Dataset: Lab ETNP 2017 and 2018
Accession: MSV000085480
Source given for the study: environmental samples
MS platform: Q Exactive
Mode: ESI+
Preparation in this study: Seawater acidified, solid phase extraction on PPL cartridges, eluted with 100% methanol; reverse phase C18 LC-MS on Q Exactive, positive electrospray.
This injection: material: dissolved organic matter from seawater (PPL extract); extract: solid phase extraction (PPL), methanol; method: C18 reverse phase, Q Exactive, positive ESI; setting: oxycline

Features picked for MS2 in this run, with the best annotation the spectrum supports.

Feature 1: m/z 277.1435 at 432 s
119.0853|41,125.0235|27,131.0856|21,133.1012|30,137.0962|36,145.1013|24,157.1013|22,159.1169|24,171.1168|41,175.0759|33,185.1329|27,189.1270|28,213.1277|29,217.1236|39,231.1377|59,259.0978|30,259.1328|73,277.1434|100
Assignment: The ion is C16H21O4+. Confidence 1.00.
Assigned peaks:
  m/z 277.1434 C16H21O4+ precursor
  m/z 259.1328 C16H19O3+ (loss of H2O)
  m/z 231.1377 C15H19O2+ (loss of CH2O2)
  m/z 213.1277 C15H17O+ (loss of CH2O2 + H2O)
  m/z 189.1270 C13H17O+ (loss of C3H4O3)
  m/z 185.1329 C14H17+ (loss of C2H4O4)
  m/z 175.0759 C11H11O2+
  m/z 171.1168 C13H15+
  m/z 159.1169 C12H15+
  m/z 157.1013 C12H13+
  m/z 145.1013 C11H13+
  m/z 137.0962 C9H13O+
  m/z 133.1012 C10H13+
  m/z 131.0856 C10H11+
  m/z 125.0235 C6H5O3+
  m/z 119.0853 C9H11+

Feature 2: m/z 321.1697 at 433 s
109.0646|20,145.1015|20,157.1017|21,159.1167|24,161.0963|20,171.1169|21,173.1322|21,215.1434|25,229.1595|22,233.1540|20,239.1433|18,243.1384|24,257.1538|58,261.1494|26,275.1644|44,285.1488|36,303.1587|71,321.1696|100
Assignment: Ion C18H25O5+, likely [M+H]+ of C18H24O5; structure open. Confidence 0.91.
Assigned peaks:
  m/z 321.1696 C18H25O5+ precursor
  m/z 303.1587 C18H23O4+ (loss of H2O)
  m/z 285.1488 C18H21O3+ (loss of 2 H2O)
  m/z 275.1644 C17H23O3+ (loss of CH2O2)
  m/z 261.1494 C16H21O3+ (loss of C2H4O2)
  m/z 257.1538 C17H21O2+ (loss of CH2O2 + H2O)
  m/z 243.1384 C16H19O2+ (loss of C2H6O3)
  m/z 239.1433 C17H19O+ (loss of CH6O4)
  m/z 233.1540 C15H21O2+ (loss of C3H4O3)
  m/z 229.1595 C16H21O+ (loss of C2H4O4)
  m/z 215.1434 C15H19O+
  m/z 173.1322 C13H17+
  m/z 171.1169 C13H15+
  m/z 161.0963 C11H13O+
  m/z 159.1167 C12H15+
  m/z 157.1017 C12H13+
  m/z 145.1015 C11H13+
  m/z 109.0646 C7H9O+

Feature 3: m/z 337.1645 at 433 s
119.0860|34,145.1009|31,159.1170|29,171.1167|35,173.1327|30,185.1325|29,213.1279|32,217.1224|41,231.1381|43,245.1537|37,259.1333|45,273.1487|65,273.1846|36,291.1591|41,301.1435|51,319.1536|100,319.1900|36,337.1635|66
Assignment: The ion is C18H25O6+. Confidence 1.00.
Assigned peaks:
  m/z 337.1635 C18H25O6+ precursor
  m/z 319.1536 C18H23O5+ (loss of H2O)
  m/z 301.1435 C18H21O4+ (loss of 2 H2O)
  m/z 291.1591 C17H23O4+ (loss of CH2O2)
  m/z 273.1487 C17H21O3+ (loss of CH2O2 + H2O)
  m/z 259.1333 C16H19O3+ (loss of C2H6O3)
  m/z 245.1537 C16H21O2+ (loss of C2H4O4)
  m/z 231.1381 C15H19O2+
  m/z 217.1224 C14H17O2+
  m/z 213.1279 C15H17O+
  m/z 185.1325 C14H17+
  m/z 173.1327 C13H17+
  m/z 171.1167 C13H15+
  m/z 159.1170 C12H15+
  m/z 145.1009 C11H13+
  m/z 119.0860 C9H11+

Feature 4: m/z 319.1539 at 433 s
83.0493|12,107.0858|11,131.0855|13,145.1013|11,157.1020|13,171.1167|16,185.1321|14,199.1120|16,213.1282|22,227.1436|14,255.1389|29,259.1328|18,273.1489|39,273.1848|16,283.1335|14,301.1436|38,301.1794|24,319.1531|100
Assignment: The ion is C18H23O5+. Possibly formed in the source. Confidence 1.00.
Assigned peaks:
  m/z 319.1531 C18H23O5+ precursor
  m/z 301.1436 C18H21O4+ (loss of H2O)
  m/z 283.1335 C18H19O3+ (loss of 2 H2O)
  m/z 273.1489 C17H21O3+ (loss of CH2O2)
  m/z 259.1328 C16H19O3+ (loss of C2H4O2)
  m/z 255.1389 C17H19O2+ (loss of CH2O2 + H2O)
  m/z 227.1436 C16H19O+ (loss of C2H4O4)
  m/z 213.1282 C15H17O+
  m/z 199.1120 C14H15O+
  m/z 185.1321 C14H17+
  m/z 171.1167 C13H15+
  m/z 157.1020 C12H13+
  m/z 145.1013 C11H13+
  m/z 131.0855 C10H11+
  m/z 107.0858 C8H11+
  m/z 83.0493 C5H7O+

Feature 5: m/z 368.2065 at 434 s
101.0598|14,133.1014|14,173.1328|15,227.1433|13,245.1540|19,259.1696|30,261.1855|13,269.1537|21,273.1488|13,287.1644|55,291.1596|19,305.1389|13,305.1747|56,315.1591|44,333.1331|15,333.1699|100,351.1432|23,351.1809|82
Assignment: Ion C19H30NO6+, likely [M+NH4]+ of C19H26O6; structure open. Confidence 0.96.
Assigned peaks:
  m/z 351.1809 C19H27O6+ (loss of NH3)
  m/z 333.1699 C19H25O5+ (loss of H2O + NH3)
  m/z 315.1591 C19H23O4+ (loss of 2 H2O + NH3)
  m/z 305.1747 C18H25O4+ (loss of CH5NO2)
  m/z 305.1389 C17H21O5+ (loss of C2H9NO)
  m/z 291.1596 C17H23O4+ (loss of C2H7NO2)
  m/z 287.1644 C18H23O3+ (loss of CH7NO3)
  m/z 273.1488 C17H21O3+ (loss of C2H9NO3)
  m/z 269.1537 C18H21O2+ (loss of CH9NO4)
  m/z 261.1855 C17H25O2+
  m/z 259.1696 C17H23O2+
  m/z 245.1540 C16H21O2+
  m/z 227.1433 C16H19O+
  m/z 173.1328 C13H17+
  m/z 133.1014 C10H13+
  m/z 101.0598 C5H9O2+

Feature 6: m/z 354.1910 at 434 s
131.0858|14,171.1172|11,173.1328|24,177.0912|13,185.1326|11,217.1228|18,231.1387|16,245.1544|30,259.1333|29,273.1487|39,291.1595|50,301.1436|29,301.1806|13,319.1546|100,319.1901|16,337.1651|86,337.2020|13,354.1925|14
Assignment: Ion C18H28NO6+, likely [M+NH4]+ of C18H24O6; structure open. Confidence 0.96.
Assigned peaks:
  m/z 354.1925 C18H28NO6+ precursor
  m/z 337.1651 C18H25O6+ (loss of NH3)
  m/z 319.1546 C18H23O5+ (loss of H2O + NH3)
  m/z 301.1436 C18H21O4+ (loss of 2 H2O + NH3)
  m/z 291.1595 C17H23O4+ (loss of CH5NO2)
  m/z 273.1487 C17H21O3+ (loss of CH7NO3)
  m/z 259.1333 C16H19O3+ (loss of C2H9NO3)
  m/z 245.1544 C16H21O2+
  m/z 231.1387 C15H19O2+
  m/z 217.1228 C14H17O2+
  m/z 185.1326 C14H17+
  m/z 177.0912 C11H13O2+
  m/z 173.1328 C13H17+
  m/z 171.1172 C13H15+
  m/z 131.0858 C10H11+

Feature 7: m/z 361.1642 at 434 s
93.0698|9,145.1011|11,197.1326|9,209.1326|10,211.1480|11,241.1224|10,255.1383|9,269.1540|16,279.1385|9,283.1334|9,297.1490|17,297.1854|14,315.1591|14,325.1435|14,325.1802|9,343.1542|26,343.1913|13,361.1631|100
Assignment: Ion C20H25O6+, likely [M+H]+ of C20H24O6; structure open. Confidence 0.85.
Assigned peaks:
  m/z 361.1631 C20H25O6+ precursor
  m/z 343.1542 C20H23O5+ (loss of H2O)
  m/z 325.1435 C20H21O4+ (loss of 2 H2O)
  m/z 315.1591 C19H23O4+ (loss of CH2O2)
  m/z 297.1490 C19H21O3+ (loss of CH2O2 + H2O)
  m/z 283.1334 C18H19O3+ (loss of C2H6O3)
  m/z 279.1385 C19H19O2+ (loss of CH6O4)
  m/z 269.1540 C18H21O2+ (loss of C2H4O4)
  m/z 255.1383 C17H19O2+
  m/z 241.1224 C16H17O2+
  m/z 211.1480 C16H19+
  m/z 209.1326 C16H17+
  m/z 197.1326 C15H17+
  m/z 145.1011 C11H13+
  m/z 93.0698 C7H9+

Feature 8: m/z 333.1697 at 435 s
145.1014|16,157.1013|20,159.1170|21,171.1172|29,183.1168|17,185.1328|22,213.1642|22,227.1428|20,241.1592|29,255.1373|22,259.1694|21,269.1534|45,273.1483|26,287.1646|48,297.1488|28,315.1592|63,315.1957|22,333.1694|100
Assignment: The ion is C19H25O5+. Confidence 1.00.
Assigned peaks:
  m/z 333.1694 C19H25O5+ precursor
  m/z 315.1592 C19H23O4+ (loss of H2O)
  m/z 297.1488 C19H21O3+ (loss of 2 H2O)
  m/z 287.1646 C18H23O3+ (loss of CH2O2)
  m/z 273.1483 C17H21O3+ (loss of C2H4O2)
  m/z 269.1534 C18H21O2+ (loss of CH2O2 + H2O)
  m/z 259.1694 C17H23O2+ (loss of C2H2O3)
  m/z 255.1373 C17H19O2+ (loss of C2H6O3)
  m/z 241.1592 C17H21O+ (loss of C2H4O4)
  m/z 227.1428 C16H19O+
  m/z 213.1642 C16H21+
  m/z 185.1328 C14H17+
  m/z 183.1168 C14H15+
  m/z 171.1172 C13H15+
  m/z 159.1170 C12H15+
  m/z 157.1013 C12H13+
  m/z 145.1014 C11H13+

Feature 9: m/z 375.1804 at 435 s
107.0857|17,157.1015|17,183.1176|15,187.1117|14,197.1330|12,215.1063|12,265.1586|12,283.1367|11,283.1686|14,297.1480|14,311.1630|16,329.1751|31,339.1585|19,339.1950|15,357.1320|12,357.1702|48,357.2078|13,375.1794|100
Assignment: Ion C21H27O6+, likely [M+H]+ of C21H26O6; structure open. Confidence 0.71.
Assigned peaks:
  m/z 375.1794 C21H27O6+ precursor
  m/z 357.1702 C21H25O5+ (loss of H2O)
  m/z 339.1585 C21H23O4+ (loss of 2 H2O)
  m/z 329.1751 C20H25O4+ (loss of CH2O2)
  m/z 297.1480 C19H21O3+ (loss of C2H6O3)
  m/z 283.1686 C19H23O2+ (loss of C2H4O4)
  m/z 265.1586 C19H21O+
  m/z 215.1063 C14H15O2+
  m/z 197.1330 C15H17+
  m/z 187.1117 C13H15O+
  m/z 183.1176 C14H15+
  m/z 157.1015 C12H13+
  m/z 107.0857 C8H11+

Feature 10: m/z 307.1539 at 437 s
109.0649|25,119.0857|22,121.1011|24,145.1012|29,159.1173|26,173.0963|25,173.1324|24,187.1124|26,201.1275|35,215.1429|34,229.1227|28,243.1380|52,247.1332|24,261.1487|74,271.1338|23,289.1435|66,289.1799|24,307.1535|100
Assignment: Ion C17H23O5+, likely [M+H]+ of C17H22O5; structure open. Confidence 0.79.
Assigned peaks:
  m/z 307.1535 C17H23O5+ precursor
  m/z 289.1435 C17H21O4+ (loss of H2O)
  m/z 271.1338 C17H19O3+ (loss of 2 H2O)
  m/z 261.1487 C16H21O3+ (loss of CH2O2)
  m/z 247.1332 C15H19O3+ (loss of C2H4O2)
  m/z 243.1380 C16H19O2+ (loss of CH2O2 + H2O)
  m/z 229.1227 C15H17O2+ (loss of C2H6O3)
  m/z 215.1429 C15H19O+ (loss of C2H4O4)
  m/z 201.1275 C14H17O+
  m/z 187.1124 C13H15O+
  m/z 173.1324 C13H17+
  m/z 173.0963 C12H13O+
  m/z 159.1173 C12H15+
  m/z 145.1012 C11H13+
  m/z 121.1011 C9H13+
  m/z 119.0857 C9H11+
  m/z 109.0649 C7H9O+

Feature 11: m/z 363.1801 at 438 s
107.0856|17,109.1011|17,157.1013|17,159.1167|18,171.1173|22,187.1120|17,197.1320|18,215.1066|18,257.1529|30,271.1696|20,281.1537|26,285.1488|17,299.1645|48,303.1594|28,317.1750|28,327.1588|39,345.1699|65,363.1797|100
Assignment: Ion C20H27O6+, likely [M+H]+ of C20H26O6; structure open. Confidence 0.87.
Assigned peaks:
  m/z 363.1797 C20H27O6+ precursor
  m/z 345.1699 C20H25O5+ (loss of H2O)
  m/z 327.1588 C20H23O4+ (loss of 2 H2O)
  m/z 317.1750 C19H25O4+ (loss of CH2O2)
  m/z 303.1594 C18H23O4+ (loss of C2H4O2)
  m/z 299.1645 C19H23O3+ (loss of CH2O2 + H2O)
  m/z 285.1488 C18H21O3+ (loss of C2H6O3)
  m/z 281.1537 C19H21O2+ (loss of CH6O4)
  m/z 271.1696 C18H23O2+ (loss of C2H4O4)
  m/z 257.1529 C17H21O2+
  m/z 215.1066 C14H15O2+
  m/z 197.1320 C15H17+
  m/z 187.1120 C13H15O+
  m/z 171.1173 C13H15+
  m/z 159.1167 C12H15+
  m/z 157.1013 C12H13+
  m/z 109.1011 C8H13+
  m/z 107.0856 C8H11+

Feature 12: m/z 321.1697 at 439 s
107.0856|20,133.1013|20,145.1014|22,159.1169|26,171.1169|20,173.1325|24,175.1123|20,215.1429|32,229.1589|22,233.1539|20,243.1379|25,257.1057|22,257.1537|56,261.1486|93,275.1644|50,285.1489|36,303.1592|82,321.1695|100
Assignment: Ion C18H25O5+, likely [M+H]+ of C18H24O5; structure open. Confidence 0.90.
Assigned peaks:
  m/z 321.1695 C18H25O5+ precursor
  m/z 303.1592 C18H23O4+ (loss of H2O)
  m/z 285.1489 C18H21O3+ (loss of 2 H2O)
  m/z 275.1644 C17H23O3+ (loss of CH2O2)
  m/z 261.1486 C16H21O3+ (loss of C2H4O2)
  m/z 257.1537 C17H21O2+ (loss of CH2O2 + H2O)
  m/z 243.1379 C16H19O2+ (loss of C2H6O3)
  m/z 233.1539 C15H21O2+ (loss of C3H4O3)
  m/z 229.1589 C16H21O+ (loss of C2H4O4)
  m/z 215.1429 C15H19O+
  m/z 175.1123 C12H15O+
  m/z 173.1325 C13H17+
  m/z 171.1169 C13H15+
  m/z 159.1169 C12H15+
  m/z 145.1014 C11H13+
  m/z 133.1013 C10H13+
  m/z 107.0856 C8H11+

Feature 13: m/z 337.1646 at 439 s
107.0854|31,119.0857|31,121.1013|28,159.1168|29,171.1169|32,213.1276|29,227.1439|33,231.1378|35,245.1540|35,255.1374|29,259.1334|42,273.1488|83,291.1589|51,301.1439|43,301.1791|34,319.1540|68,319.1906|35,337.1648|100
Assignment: The ion is C18H25O6+. Confidence 1.00.
Assigned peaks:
  m/z 337.1648 C18H25O6+ precursor
  m/z 319.1540 C18H23O5+ (loss of H2O)
  m/z 301.1439 C18H21O4+ (loss of 2 H2O)
  m/z 291.1589 C17H23O4+ (loss of CH2O2)
  m/z 273.1488 C17H21O3+ (loss of CH2O2 + H2O)
  m/z 259.1334 C16H19O3+ (loss of C2H6O3)
  m/z 255.1374 C17H19O2+ (loss of CH6O4)
  m/z 245.1540 C16H21O2+ (loss of C2H4O4)
  m/z 231.1378 C15H19O2+
  m/z 227.1439 C16H19O+
  m/z 213.1276 C15H17O+
  m/z 171.1169 C13H15+
  m/z 159.1168 C12H15+
  m/z 121.1013 C9H13+
  m/z 119.0857 C9H11+
  m/z 107.0854 C8H11+

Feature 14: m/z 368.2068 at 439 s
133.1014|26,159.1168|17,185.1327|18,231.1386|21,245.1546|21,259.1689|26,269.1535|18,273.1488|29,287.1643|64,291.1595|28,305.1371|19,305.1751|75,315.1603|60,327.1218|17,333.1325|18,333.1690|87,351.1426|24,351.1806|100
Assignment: Ion C19H30NO6+, likely [M+NH4]+ of C19H26O6; structure open. Confidence 0.96.
Assigned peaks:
  m/z 351.1806 C19H27O6+ (loss of NH3)
  m/z 333.1690 C19H25O5+ (loss of H2O + NH3)
  m/z 305.1751 C18H25O4+ (loss of CH5NO2)
  m/z 291.1595 C17H23O4+ (loss of C2H7NO2)
  m/z 287.1643 C18H23O3+ (loss of CH7NO3)
  m/z 273.1488 C17H21O3+ (loss of C2H9NO3)
  m/z 269.1535 C18H21O2+ (loss of CH9NO4)
  m/z 259.1689 C17H23O2+
  m/z 245.1546 C16H21O2+
  m/z 231.1386 C15H19O2+
  m/z 185.1327 C14H17+
  m/z 159.1168 C12H15+
  m/z 133.1014 C10H13+

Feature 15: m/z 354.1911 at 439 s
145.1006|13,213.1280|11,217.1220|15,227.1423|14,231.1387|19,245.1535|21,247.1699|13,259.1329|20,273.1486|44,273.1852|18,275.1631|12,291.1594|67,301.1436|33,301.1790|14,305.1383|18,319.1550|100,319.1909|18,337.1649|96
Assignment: Ion C18H28NO6+, likely [M+NH4]+ of C18H24O6; structure open. Confidence 0.97.
Assigned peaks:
  m/z 337.1649 C18H25O6+ (loss of NH3)
  m/z 319.1550 C18H23O5+ (loss of H2O + NH3)
  m/z 305.1383 C17H21O5+ (loss of CH7NO)
  m/z 301.1436 C18H21O4+ (loss of 2 H2O + NH3)
  m/z 291.1594 C17H23O4+ (loss of CH5NO2)
  m/z 273.1486 C17H21O3+ (loss of CH7NO3)
  m/z 259.1329 C16H19O3+ (loss of C2H9NO3)
  m/z 247.1699 C16H23O2+
  m/z 245.1535 C16H21O2+
  m/z 231.1387 C15H19O2+
  m/z 227.1423 C16H19O+
  m/z 217.1220 C14H17O2+
  m/z 213.1280 C15H17O+
  m/z 145.1006 C11H13+

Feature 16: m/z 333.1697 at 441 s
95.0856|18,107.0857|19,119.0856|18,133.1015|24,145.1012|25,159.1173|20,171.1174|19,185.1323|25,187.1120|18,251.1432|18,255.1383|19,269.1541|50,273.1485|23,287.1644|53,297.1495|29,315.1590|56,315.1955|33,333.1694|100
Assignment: The ion is C19H25O5+. Confidence 1.00.
Assigned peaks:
  m/z 333.1694 C19H25O5+ precursor
  m/z 315.1590 C19H23O4+ (loss of H2O)
  m/z 297.1495 C19H21O3+ (loss of 2 H2O)
  m/z 287.1644 C18H23O3+ (loss of CH2O2)
  m/z 273.1485 C17H21O3+ (loss of C2H4O2)
  m/z 269.1541 C18H21O2+ (loss of CH2O2 + H2O)
  m/z 255.1383 C17H19O2+ (loss of C2H6O3)
  m/z 251.1432 C18H19O+ (loss of CH6O4)
  m/z 187.1120 C13H15O+
  m/z 185.1323 C14H17+
  m/z 171.1174 C13H15+
  m/z 159.1173 C12H15+
  m/z 145.1012 C11H13+
  m/z 133.1015 C10H13+
  m/z 119.0856 C9H11+
  m/z 107.0857 C8H11+
  m/z 95.0856 C7H11+

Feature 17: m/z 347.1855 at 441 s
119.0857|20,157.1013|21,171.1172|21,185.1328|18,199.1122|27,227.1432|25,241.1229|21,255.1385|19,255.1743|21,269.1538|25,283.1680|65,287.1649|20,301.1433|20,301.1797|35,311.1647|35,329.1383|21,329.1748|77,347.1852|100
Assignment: The ion is C20H27O5+. Confidence 1.00.
Assigned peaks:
  m/z 347.1852 C20H27O5+ precursor
  m/z 329.1748 C20H25O4+ (loss of H2O)
  m/z 311.1647 C20H23O3+ (loss of 2 H2O)
  m/z 301.1797 C19H25O3+ (loss of CH2O2)
  m/z 301.1433 C18H21O4+ (loss of C2H6O)
  m/z 287.1649 C18H23O3+ (loss of C2H4O2)
  m/z 269.1538 C18H21O2+ (loss of C2H6O3)
  m/z 255.1743 C18H23O+ (loss of C2H4O4)
  m/z 255.1385 C17H19O2+ (loss of C3H8O3)
  m/z 241.1229 C16H17O2+
  m/z 227.1432 C16H19O+
  m/z 199.1122 C14H15O+
  m/z 185.1328 C14H17+
  m/z 171.1172 C13H15+
  m/z 157.1013 C12H13+
  m/z 119.0857 C9H11+

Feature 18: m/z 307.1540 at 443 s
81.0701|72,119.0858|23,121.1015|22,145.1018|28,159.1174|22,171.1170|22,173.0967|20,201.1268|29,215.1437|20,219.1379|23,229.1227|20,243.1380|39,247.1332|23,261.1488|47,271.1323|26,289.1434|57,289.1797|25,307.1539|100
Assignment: Ion C17H23O5+, likely [M+H]+ of C17H22O5; structure open. Confidence 0.78.
Assigned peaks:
  m/z 307.1539 C17H23O5+ precursor
  m/z 289.1434 C17H21O4+ (loss of H2O)
  m/z 271.1323 C17H19O3+ (loss of 2 H2O)
  m/z 261.1488 C16H21O3+ (loss of CH2O2)
  m/z 247.1332 C15H19O3+ (loss of C2H4O2)
  m/z 243.1380 C16H19O2+ (loss of CH2O2 + H2O)
  m/z 229.1227 C15H17O2+ (loss of C2H6O3)
  m/z 219.1379 C14H19O2+ (loss of C3H4O3)
  m/z 215.1437 C15H19O+ (loss of C2H4O4)
  m/z 201.1268 C14H17O+
  m/z 173.0967 C12H13O+
  m/z 171.1170 C13H15+
  m/z 159.1174 C12H15+
  m/z 145.1018 C11H13+
  m/z 121.1015 C9H13+
  m/z 119.0858 C9H11+
  m/z 81.0701 C6H9+

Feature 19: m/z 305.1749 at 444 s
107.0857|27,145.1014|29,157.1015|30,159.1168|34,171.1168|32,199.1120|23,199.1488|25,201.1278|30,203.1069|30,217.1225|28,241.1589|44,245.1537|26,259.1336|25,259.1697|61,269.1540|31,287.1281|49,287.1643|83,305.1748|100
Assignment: The ion is C18H25O4+. Confidence 1.00.
Assigned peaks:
  m/z 305.1748 C18H25O4+ precursor
  m/z 287.1643 C18H23O3+ (loss of H2O)
  m/z 269.1540 C18H21O2+ (loss of 2 H2O)
  m/z 259.1697 C17H23O2+ (loss of CH2O2)
  m/z 259.1336 C16H19O3+ (loss of C2H6O)
  m/z 245.1537 C16H21O2+ (loss of C2H4O2)
  m/z 241.1589 C17H21O+ (loss of CH2O2 + H2O)
  m/z 217.1225 C14H17O2+ (loss of C4H8O2)
  m/z 203.1069 C13H15O2+
  m/z 201.1278 C14H17O+
  m/z 199.1488 C15H19+
  m/z 199.1120 C14H15O+
  m/z 171.1168 C13H15+
  m/z 159.1168 C12H15+
  m/z 157.1015 C12H13+
  m/z 145.1014 C11H13+
  m/z 107.0857 C8H11+

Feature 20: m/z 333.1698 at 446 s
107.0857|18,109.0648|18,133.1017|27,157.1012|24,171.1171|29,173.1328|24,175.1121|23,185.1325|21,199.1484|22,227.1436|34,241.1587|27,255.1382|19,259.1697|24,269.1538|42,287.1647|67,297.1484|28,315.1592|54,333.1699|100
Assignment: The ion is C19H25O5+. Confidence 1.00.
Assigned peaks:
  m/z 333.1699 C19H25O5+ precursor
  m/z 315.1592 C19H23O4+ (loss of H2O)
  m/z 297.1484 C19H21O3+ (loss of 2 H2O)
  m/z 287.1647 C18H23O3+ (loss of CH2O2)
  m/z 269.1538 C18H21O2+ (loss of CH2O2 + H2O)
  m/z 259.1697 C17H23O2+ (loss of C2H2O3)
  m/z 255.1382 C17H19O2+ (loss of C2H6O3)
  m/z 241.1587 C17H21O+ (loss of C2H4O4)
  m/z 227.1436 C16H19O+
  m/z 199.1484 C15H19+
  m/z 185.1325 C14H17+
  m/z 175.1121 C12H15O+
  m/z 173.1328 C13H17+
  m/z 171.1171 C13H15+
  m/z 157.1012 C12H13+
  m/z 133.1017 C10H13+
  m/z 109.0648 C7H9O+
  m/z 107.0857 C8H11+

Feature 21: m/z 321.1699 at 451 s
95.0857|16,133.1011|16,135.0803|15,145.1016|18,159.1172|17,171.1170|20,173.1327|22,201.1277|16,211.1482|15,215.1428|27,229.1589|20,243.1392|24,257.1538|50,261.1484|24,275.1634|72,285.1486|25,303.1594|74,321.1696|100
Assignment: Ion C18H25O5+, likely [M+H]+ of C18H24O5; structure open. Confidence 0.90.
Assigned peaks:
  m/z 321.1696 C18H25O5+ precursor
  m/z 303.1594 C18H23O4+ (loss of H2O)
  m/z 285.1486 C18H21O3+ (loss of 2 H2O)
  m/z 275.1634 C17H23O3+ (loss of CH2O2)
  m/z 261.1484 C16H21O3+ (loss of C2H4O2)
  m/z 257.1538 C17H21O2+ (loss of CH2O2 + H2O)
  m/z 229.1589 C16H21O+ (loss of C2H4O4)
  m/z 215.1428 C15H19O+
  m/z 211.1482 C16H19+
  m/z 201.1277 C14H17O+
  m/z 173.1327 C13H17+
  m/z 171.1170 C13H15+
  m/z 159.1172 C12H15+
  m/z 145.1016 C11H13+
  m/z 135.0803 C9H11O+
  m/z 133.1011 C10H13+
  m/z 95.0857 C7H11+

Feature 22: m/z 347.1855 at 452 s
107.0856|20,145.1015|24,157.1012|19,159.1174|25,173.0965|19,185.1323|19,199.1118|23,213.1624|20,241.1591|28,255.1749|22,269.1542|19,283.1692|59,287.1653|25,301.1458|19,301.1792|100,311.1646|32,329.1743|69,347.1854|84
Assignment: The ion is C20H27O5+. Confidence 1.00.
Assigned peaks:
  m/z 347.1854 C20H27O5+ precursor
  m/z 329.1743 C20H25O4+ (loss of H2O)
  m/z 311.1646 C20H23O3+ (loss of 2 H2O)
  m/z 301.1792 C19H25O3+ (loss of CH2O2)
  m/z 287.1653 C18H23O3+ (loss of C2H4O2)
  m/z 283.1692 C19H23O2+ (loss of CH2O2 + H2O)
  m/z 269.1542 C18H21O2+ (loss of C2H6O3)
  m/z 255.1749 C18H23O+ (loss of C2H4O4)
  m/z 241.1591 C17H21O+
  m/z 199.1118 C14H15O+
  m/z 185.1323 C14H17+
  m/z 173.0965 C12H13O+
  m/z 159.1174 C12H15+
  m/z 157.1012 C12H13+
  m/z 145.1015 C11H13+
  m/z 107.0856 C8H11+

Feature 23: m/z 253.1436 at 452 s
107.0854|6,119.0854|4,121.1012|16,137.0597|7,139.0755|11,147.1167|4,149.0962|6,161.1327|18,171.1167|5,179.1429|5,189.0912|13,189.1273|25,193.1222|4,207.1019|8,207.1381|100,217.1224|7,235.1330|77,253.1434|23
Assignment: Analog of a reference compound (CC(C(=O)O)=C1CCC2(C)CCC(O)C(C)C2C1=O); mass difference -14.0157, -CH2. Ion C14H21O4+, neutral C14H20O4. Reads as one CH2 fewer (demethylated form or lower homolog). The formula is firmer than the structure.
Assigned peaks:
  m/z 253.1434 C14H21O4+ precursor
  m/z 235.1330 C14H19O3+ (loss of H2O)
  m/z 217.1224 C14H17O2+ (loss of 2 H2O)
  m/z 207.1381 C13H19O2+ (loss of CH2O2)
  m/z 193.1222 C12H17O2+ (loss of C2H4O2)
  m/z 189.1273 C13H17O+ (loss of CH2O2 + H2O)
  m/z 179.1429 C12H19O+ (loss of C2H2O3)
  m/z 171.1167 C13H15+ (loss of CH6O4)
  m/z 161.1327 C12H17+ (loss of C2H4O4)
  m/z 149.0962 C10H13O+
  m/z 147.1167 C11H15+
  m/z 121.1012 C9H13+
  m/z 119.0854 C9H11+
  m/z 107.0854 C8H11+

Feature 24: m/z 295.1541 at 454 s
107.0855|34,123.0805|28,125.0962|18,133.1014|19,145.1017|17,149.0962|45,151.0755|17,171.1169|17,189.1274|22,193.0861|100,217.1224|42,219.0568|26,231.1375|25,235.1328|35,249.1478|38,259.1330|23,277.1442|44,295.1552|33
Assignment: The ion is C16H23O5+. Confidence 1.00.
Assigned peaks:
  m/z 295.1552 C16H23O5+ precursor
  m/z 277.1442 C16H21O4+ (loss of H2O)
  m/z 259.1330 C16H19O3+ (loss of 2 H2O)
  m/z 249.1478 C15H21O3+ (loss of CH2O2)
  m/z 235.1328 C14H19O3+ (loss of C2H4O2)
  m/z 231.1375 C15H19O2+ (loss of CH2O2 + H2O)
  m/z 217.1224 C14H17O2+ (loss of C2H6O3)
  m/z 193.0861 C11H13O3+
  m/z 189.1274 C13H17O+
  m/z 171.1169 C13H15+
  m/z 151.0755 C9H11O2+
  m/z 149.0962 C10H13O+
  m/z 145.1017 C11H13+
  m/z 133.1014 C10H13+
  m/z 125.0962 C8H13O+
  m/z 123.0805 C8H11O+
  m/z 107.0855 C8H11+

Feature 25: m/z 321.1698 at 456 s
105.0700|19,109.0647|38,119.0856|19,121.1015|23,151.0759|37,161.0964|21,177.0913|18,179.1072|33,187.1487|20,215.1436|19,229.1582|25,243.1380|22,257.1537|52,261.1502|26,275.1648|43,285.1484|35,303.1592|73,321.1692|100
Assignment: Ion C18H25O5+, likely [M+H]+ of C18H24O5; structure open. Confidence 0.88.
Assigned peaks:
  m/z 321.1692 C18H25O5+ precursor
  m/z 303.1592 C18H23O4+ (loss of H2O)
  m/z 285.1484 C18H21O3+ (loss of 2 H2O)
  m/z 275.1648 C17H23O3+ (loss of CH2O2)
  m/z 257.1537 C17H21O2+ (loss of CH2O2 + H2O)
  m/z 243.1380 C16H19O2+ (loss of C2H6O3)
  m/z 229.1582 C16H21O+ (loss of C2H4O4)
  m/z 215.1436 C15H19O+
  m/z 187.1487 C14H19+
  m/z 179.1072 C11H15O2+
  m/z 177.0913 C11H13O2+
  m/z 161.0964 C11H13O+
  m/z 151.0759 C9H11O2+
  m/z 121.1015 C9H13+
  m/z 119.0856 C9H11+
  m/z 109.0647 C7H9O+
  m/z 105.0700 C8H9+

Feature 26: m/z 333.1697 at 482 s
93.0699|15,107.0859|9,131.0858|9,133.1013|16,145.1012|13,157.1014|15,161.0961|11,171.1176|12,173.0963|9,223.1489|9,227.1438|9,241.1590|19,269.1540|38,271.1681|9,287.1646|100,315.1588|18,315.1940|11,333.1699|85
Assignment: The ion is C19H25O5+. Confidence 1.00.
Assigned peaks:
  m/z 333.1699 C19H25O5+ precursor
  m/z 315.1588 C19H23O4+ (loss of H2O)
  m/z 287.1646 C18H23O3+ (loss of CH2O2)
  m/z 269.1540 C18H21O2+ (loss of CH2O2 + H2O)
  m/z 241.1590 C17H21O+ (loss of C2H4O4)
  m/z 227.1438 C16H19O+
  m/z 223.1489 C17H19+
  m/z 173.0963 C12H13O+
  m/z 171.1176 C13H15+
  m/z 161.0961 C11H13O+
  m/z 157.1014 C12H13+
  m/z 145.1012 C11H13+
  m/z 133.1013 C10H13+
  m/z 131.0858 C10H11+
  m/z 107.0859 C8H11+
  m/z 93.0699 C7H9+

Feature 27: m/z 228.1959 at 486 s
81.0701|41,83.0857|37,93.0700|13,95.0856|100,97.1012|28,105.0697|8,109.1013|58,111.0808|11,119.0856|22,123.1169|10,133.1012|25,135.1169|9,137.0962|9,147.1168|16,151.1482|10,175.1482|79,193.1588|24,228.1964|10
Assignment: The ion is C13H26NO2+. Likely class: Fatty Acyls. Confidence 1.00.
Assigned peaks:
  m/z 228.1964 C13H26NO2+ precursor
  m/z 193.1588 C13H21O+ (loss of H2O + NH3)
  m/z 175.1482 C13H19+ (loss of 2 H2O + NH3)
  m/z 151.1482 C11H19+ (loss of C2H7NO2)
  m/z 147.1168 C11H15+ (loss of C2H11NO2)
  m/z 135.1169 C10H15+ (loss of C3H11NO2)
  m/z 133.1012 C10H13+ (loss of C3H13NO2)
  m/z 123.1169 C9H15+
  m/z 119.0856 C9H11+
  m/z 111.0808 C7H11O+
  m/z 109.1013 C8H13+
  m/z 105.0697 C8H9+
  m/z 97.1012 C7H13+
  m/z 95.0856 C7H11+
  m/z 93.0700 C7H9+
  m/z 83.0857 C6H11+
  m/z 81.0701 C6H9+

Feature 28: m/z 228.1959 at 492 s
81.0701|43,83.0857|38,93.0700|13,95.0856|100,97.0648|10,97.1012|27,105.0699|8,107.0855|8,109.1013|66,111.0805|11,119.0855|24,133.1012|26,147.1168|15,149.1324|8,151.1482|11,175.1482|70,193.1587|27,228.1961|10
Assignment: The ion is C13H26NO2+. Likely class: Fatty Acyls. Confidence 1.00.
Assigned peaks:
  m/z 228.1961 C13H26NO2+ precursor
  m/z 193.1587 C13H21O+ (loss of H2O + NH3)
  m/z 175.1482 C13H19+ (loss of 2 H2O + NH3)
  m/z 151.1482 C11H19+ (loss of C2H7NO2)
  m/z 149.1324 C11H17+ (loss of C2H9NO2)
  m/z 147.1168 C11H15+ (loss of C2H11NO2)
  m/z 133.1012 C10H13+ (loss of C3H13NO2)
  m/z 119.0855 C9H11+
  m/z 111.0805 C7H11O+
  m/z 109.1013 C8H13+
  m/z 107.0855 C8H11+
  m/z 105.0699 C8H9+
  m/z 97.1012 C7H13+
  m/z 97.0648 C6H9O+
  m/z 95.0856 C7H11+
  m/z 93.0700 C7H9+
  m/z 83.0857 C6H11+
  m/z 81.0701 C6H9+

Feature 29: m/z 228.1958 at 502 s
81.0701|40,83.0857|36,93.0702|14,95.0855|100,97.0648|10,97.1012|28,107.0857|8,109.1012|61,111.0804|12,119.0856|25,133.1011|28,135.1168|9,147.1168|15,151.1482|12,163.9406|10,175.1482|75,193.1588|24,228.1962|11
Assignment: The ion is C13H26NO2+. Likely class: Fatty Acyls. Confidence 1.00.
Assigned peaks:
  m/z 228.1962 C13H26NO2+ precursor
  m/z 193.1588 C13H21O+ (loss of H2O + NH3)
  m/z 175.1482 C13H19+ (loss of 2 H2O + NH3)
  m/z 151.1482 C11H19+ (loss of C2H7NO2)
  m/z 147.1168 C11H15+ (loss of C2H11NO2)
  m/z 135.1168 C10H15+ (loss of C3H11NO2)
  m/z 133.1011 C10H13+ (loss of C3H13NO2)
  m/z 119.0856 C9H11+
  m/z 111.0804 C7H11O+
  m/z 109.1012 C8H13+
  m/z 107.0857 C8H11+
  m/z 97.1012 C7H13+
  m/z 97.0648 C6H9O+
  m/z 95.0855 C7H11+
  m/z 93.0702 C7H9+
  m/z 83.0857 C6H11+
  m/z 81.0701 C6H9+
